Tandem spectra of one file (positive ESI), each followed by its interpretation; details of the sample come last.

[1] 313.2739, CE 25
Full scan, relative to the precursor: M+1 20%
MAJOR (over 40%):
95.0859 [C7H11+] 109.1015 [C8H13+] 217.1949 271.2267 313.2743 [C19H37O3+ (precursor)]
MODERATE (10 to 40%):
99.0810 [C6H11O+] 110.8742 113.0602 [C6H9O2+]
-> Ion formula C19H37O3+; adduct and structure open. It comes off at 893 s.
Possible structures for C19H36O3 [M+H]+ (probability): Methyl 3-oxooctadecanoate, CCCCCCCCCCCCCCCC(=O)CC(=O)OC, p=9% | propyl 6-oxohexadecanoate, CCCCCCCCCCC(=O)CCCCC(=O)OCCC, p=7% | 3-oxo-nonadecanoic acid, CCCCCCCCCCCCCCCCC(=O)CC(=O)O, p=5% | methyl 3-pentadecyloxirane-2-carboxylate, CCCCCCCCCCCCCCCC1OC1C(=O)OC, p=3% | other, p=76%

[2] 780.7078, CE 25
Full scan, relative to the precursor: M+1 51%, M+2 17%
MAJOR (over 40%):
95.0861 [C7H11+] 495.4406 507.4426 [C32H59O4+] 509.4543 535.4744 [C34H63O4+] 563.5018
MODERATE (10 to 40%):
81.0706 [C6H9+] 85.1019 [C6H13+] 109.1017 [C8H13+] 135.1173 [C10H15+] 481.4239 521.4550 577.5154
MINOR (up to 10%):
123.1171 [C9H15+]
-> [M+NH4]+ of TG 45:1, C48H90O6 (rule-based lipid annotation). It comes off at 943 s.

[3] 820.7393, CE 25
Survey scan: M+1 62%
MAJOR (over 40%):
521.4571 523.4728 547.4729 549.4882 575.5040
MODERATE (10 to 40%):
81.0707 [C6H9+] 83.0863 [C6H11+] 95.0862 [C7H11+] 97.1018 [C7H13+] 109.1017 [C8H13+] 121.1016 [C9H13+] 123.1171 [C9H15+] 237.2213 577.5190
-> [M+NH4]+ of TG 48:2, C51H94O6 (rule-based lipid annotation). It comes off at 960 s.

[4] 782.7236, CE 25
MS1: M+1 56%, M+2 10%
MAJOR (over 40%):
509.4569 523.4738 [C33H63O4+] 537.4886
MODERATE (10 to 40%):
81.0707 [C6H9+] 83.0859 [C6H11+] 85.1017 [C6H13+] 95.0859 [C7H11+] 97.1017 [C7H13+] 109.1014 [C8H13+] 111.1172 [C8H15+] 123.1171 [C9H15+] 495.4409 551.5013 565.5172
-> [M+NH4]+ of TG 45:0, C48H92O6 (rule-based lipid annotation). It comes off at 963 s.

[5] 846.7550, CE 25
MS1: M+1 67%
MAJOR (over 40%):
551.5041 573.4883
MODERATE (10 to 40%):
81.0706 [C6H9+] 83.0863 [C6H11+] 95.0862 [C7H11+] 109.1017 [C8H13+] 121.1015 [C9H13+] 261.2216 [C18H29O+] 523.4724 547.4728 549.4884 575.5038 577.5207 [C37H69O4+] 601.5193
-> Lipid: TG 50:3 (C53H96O6, [M+NH4]+). It comes off at 963 s.

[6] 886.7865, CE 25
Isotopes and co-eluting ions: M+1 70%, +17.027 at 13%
MAJOR (over 40%):
587.5041 589.5198 601.5196
MODERATE (10 to 40%):
81.0706 [C6H9+] 83.0863 [C6H11+] 95.0861 [C7H11+] 97.1018 [C7H13+] 109.1017 [C8H13+] 111.1171 [C8H15+] 121.1015 [C9H13+] 135.1171 [C10H15+] 149.1324 [C11H17+] 265.2527 615.5369 [C40H71O4+]
-> Lipid: TG 53:4 (C56H100O6, [M+NH4]+). Only the total of carbons and double bonds is known. It comes off at 971 s.

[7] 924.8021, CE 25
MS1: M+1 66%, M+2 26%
MAJOR (over 40%):
81.0706 [C6H9+] 95.0861 [C7H11+] 339.2892 577.5193 603.5352 625.5196 651.5349
MODERATE (10 to 40%):
83.0862 [C6H11+] 97.1017 [C7H13+] 109.1016 [C8H13+] 121.1015 [C9H13+] 135.1170 [C10H15+] 203.1796 [C15H23+] 265.2525
-> Lipid: TG 56:6 (C59H102O6, [M+NH4]+). It comes off at 975 s.

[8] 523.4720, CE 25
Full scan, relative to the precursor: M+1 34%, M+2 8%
MAJOR (over 40%):
95.0861 [C7H11+] 523.4726 [C33H63O4+ (precursor)]
MODERATE (10 to 40%):
81.0706 [C6H9+] 83.0862 [C6H11+] 85.1018 [C6H13+] 97.1017 [C7H13+] 109.1016 [C8H13+] 123.1171 [C9H15+] 225.2213
MINOR (up to 10%):
111.1172 [C8H15+] 125.1326 [C9H17+] 137.1327 [C10H17+] 151.1482 [C11H19+] 211.2054
-> Tentative composition C33H63O4+. It comes off at 975 s.

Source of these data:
Organism or sample type: Homo sapiens
MS platform: Thermo Q Exactive Orbitrap
Strain: RCC4
Genotype: STBD1 knockdown (shSTBD1)
Material: renal cancer cells
Method: positive ion mode
Extract: methanol-chloroform lipid extraction
Medium: DMEM with 10% fetal bovine serum
Study: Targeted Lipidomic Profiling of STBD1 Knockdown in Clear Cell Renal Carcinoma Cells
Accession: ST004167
